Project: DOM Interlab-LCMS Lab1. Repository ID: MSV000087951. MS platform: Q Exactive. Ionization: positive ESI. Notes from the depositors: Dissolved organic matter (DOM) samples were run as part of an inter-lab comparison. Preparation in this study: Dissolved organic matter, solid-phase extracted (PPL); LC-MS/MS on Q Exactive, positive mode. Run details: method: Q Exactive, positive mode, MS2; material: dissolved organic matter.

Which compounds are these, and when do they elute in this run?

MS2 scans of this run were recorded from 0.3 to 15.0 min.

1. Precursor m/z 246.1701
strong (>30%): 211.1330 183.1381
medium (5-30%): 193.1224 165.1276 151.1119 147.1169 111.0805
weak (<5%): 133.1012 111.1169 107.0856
Likely formula C12H20O4 ([M+NH4]+, ion C12H24NO4+). RT 6.0 min.
Peak formulas, by exact mass: m/z 107.0856 C8H11+ (loss of C4H13NO4) | m/z 111.0805 C7H11O+ (loss of C5H13NO3) | m/z 147.1169 C11H15+ (loss of CH9NO4) | m/z 151.1119 C10H15O+ (loss of C2H9NO3) | m/z 165.1276 C11H17O+ (loss of CH7NO3) | m/z 183.1381 C11H19O2+ (loss of CH5NO2) | m/z 193.1224 C12H17O2+ (loss of 2 H2O + NH3) | m/z 211.1330 C12H19O3+ (loss of H2O + NH3)

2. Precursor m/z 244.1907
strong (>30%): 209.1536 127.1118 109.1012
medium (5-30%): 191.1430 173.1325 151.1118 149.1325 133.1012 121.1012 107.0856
Composition C13H26NO3+; not identified further. RT 6.7 min.
Peak formulas, by exact mass: m/z 107.0856 C8H11+ (loss of C5H15NO3) | m/z 109.1012 C8H13+ (loss of C5H13NO3) | m/z 127.1118 C8H15O+ (loss of C5H11NO2) | m/z 133.1012 C10H13+ (loss of C3H13NO3) | m/z 149.1325 C11H17+ (loss of C2H9NO3) | m/z 151.1118 C10H15O+ (loss of C3H11NO2) | m/z 173.1325 C13H17+ (loss of H9NO3) | m/z 191.1430 C13H19O+ (loss of 2 H2O + NH3) | m/z 209.1536 C13H21O2+ (loss of H2O + NH3)

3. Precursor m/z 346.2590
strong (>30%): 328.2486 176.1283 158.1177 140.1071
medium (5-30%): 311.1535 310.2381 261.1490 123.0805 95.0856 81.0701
Likely formula C18H35NO5 ([M+H]+, ion C18H36NO5+). RT 6.7 min.
Peak formulas, by exact mass: m/z 81.0701 C6H9+ | m/z 95.0856 C7H11+ | m/z 123.0805 C8H11O+ | m/z 140.1071 C8H14NO+ | m/z 158.1177 C8H16NO2+ (loss of C10H20O3) | m/z 176.1283 C8H18NO3+ (loss of C10H18O2) | m/z 310.2381 C18H32NO3+ (loss of 2 H2O) | m/z 328.2486 C18H34NO4+ (loss of H2O)

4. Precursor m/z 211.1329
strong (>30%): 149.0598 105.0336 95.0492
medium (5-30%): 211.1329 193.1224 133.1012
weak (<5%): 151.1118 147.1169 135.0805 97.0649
Composition C12H19O3+; not identified further. RT 5.9 min.
Peak formulas, by exact mass: m/z 95.0492 C6H7O+ (loss of C6H12O2) | m/z 105.0336 C7H5O+ (loss of C5H14O2) | m/z 133.1012 C10H13+ (loss of C2H6O3) | m/z 135.0805 C9H11O+ (loss of C3H8O2) | m/z 149.0598 C9H9O2+ (loss of C3H10O) | m/z 151.1118 C10H15O+ (loss of C2H4O2) | m/z 193.1224 C12H17O2+ (loss of H2O) | m/z 211.1329 precursor

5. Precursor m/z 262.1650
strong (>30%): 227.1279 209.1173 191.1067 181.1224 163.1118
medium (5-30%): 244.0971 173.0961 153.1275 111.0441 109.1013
Likely formula C12H20O5 ([M+NH4]+, ion C12H24NO5+). RT 5.9 min.
Chance of each structure for C12H20O5 [M+NH4]+: 4-Oxododecanedioic acid, O=C(O)CCCCCCCC(=O)CCC(=O)O 30% | 6-Oxododecanedioic acid, O=C(O)CCCCCC(=O)CCCCC(=O)O 4% | none of these 66%
Peak formulas, by exact mass: m/z 109.1013 C8H13+ (loss of C4H11NO5) | m/z 111.0441 C6H7O2+ (loss of C6H17NO3) | m/z 153.1275 C10H17O+ (loss of C2H7NO4) | m/z 163.1118 C11H15O+ (loss of CH9NO4) | m/z 173.0961 C12H13O+ (loss of H11NO4) | m/z 181.1224 C11H17O2+ (loss of CH7NO3) | m/z 191.1067 C12H15O2+ (loss of H9NO3) | m/z 209.1173 C12H17O3+ (loss of 2 H2O + NH3) | m/z 227.1279 C12H19O4+ (loss of H2O + NH3)

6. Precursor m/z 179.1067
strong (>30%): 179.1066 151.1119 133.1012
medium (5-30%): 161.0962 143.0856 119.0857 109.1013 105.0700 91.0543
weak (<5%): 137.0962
Composition C11H15O2+; not identified further. May be an in-source fragment. RT 5.8 min.
Peak formulas, by exact mass: m/z 91.0543 C7H7+ (loss of C4H8O2) | m/z 105.0700 C8H9+ (loss of C3H6O2) | m/z 109.1013 C8H13+ (loss of C3H2O2) | m/z 119.0857 C9H11+ (loss of C2H4O2) | m/z 133.1012 C10H13+ (loss of CH2O2) | m/z 137.0962 C9H13O+ (loss of C2H2O) | m/z 143.0856 C11H11+ (loss of 2 H2O) | m/z 151.1119 C10H15O+ (loss of CO) | m/z 161.0962 C11H13O+ (loss of H2O) | m/z 179.1066 precursor

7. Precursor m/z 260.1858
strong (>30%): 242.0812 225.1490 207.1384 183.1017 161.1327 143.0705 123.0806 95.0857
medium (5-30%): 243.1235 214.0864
Likely formula C13H22O4 ([M+NH4]+, ion C13H26NO4+). RT 6.1 min.
Peak formulas, by exact mass: m/z 95.0857 C7H11+ (loss of C6H15NO4) | m/z 123.0806 C8H11O+ (loss of C5H15NO3) | m/z 143.0705 C7H11O3+ (loss of C6H15NO) | m/z 161.1327 C12H17+ (loss of CH9NO4) | m/z 183.1017 C10H15O3+ (loss of C3H11NO) | m/z 207.1384 C13H19O2+ (loss of 2 H2O + NH3) | m/z 225.1490 C13H21O3+ (loss of H2O + NH3)

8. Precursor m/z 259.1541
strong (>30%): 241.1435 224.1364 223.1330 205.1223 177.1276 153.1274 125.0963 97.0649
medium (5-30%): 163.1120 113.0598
Likely formula C13H22O5 ([M+H]+, ion C13H23O5+). RT 6.3 min.
Peak formulas, by exact mass: m/z 97.0649 C6H9O+ (loss of C7H14O4) | m/z 113.0598 C6H9O2+ (loss of C7H14O3) | m/z 125.0963 C8H13O+ (loss of C5H10O4) | m/z 153.1274 C10H17O+ (loss of C3H6O4) | m/z 163.1120 C11H15O+ (loss of C2H8O4) | m/z 177.1276 C12H17O+ (loss of CH6O4) | m/z 205.1223 C13H17O2+ (loss of 3 H2O) | m/z 223.1330 C13H19O3+ (loss of 2 H2O) | m/z 241.1435 C13H21O4+ (loss of H2O)
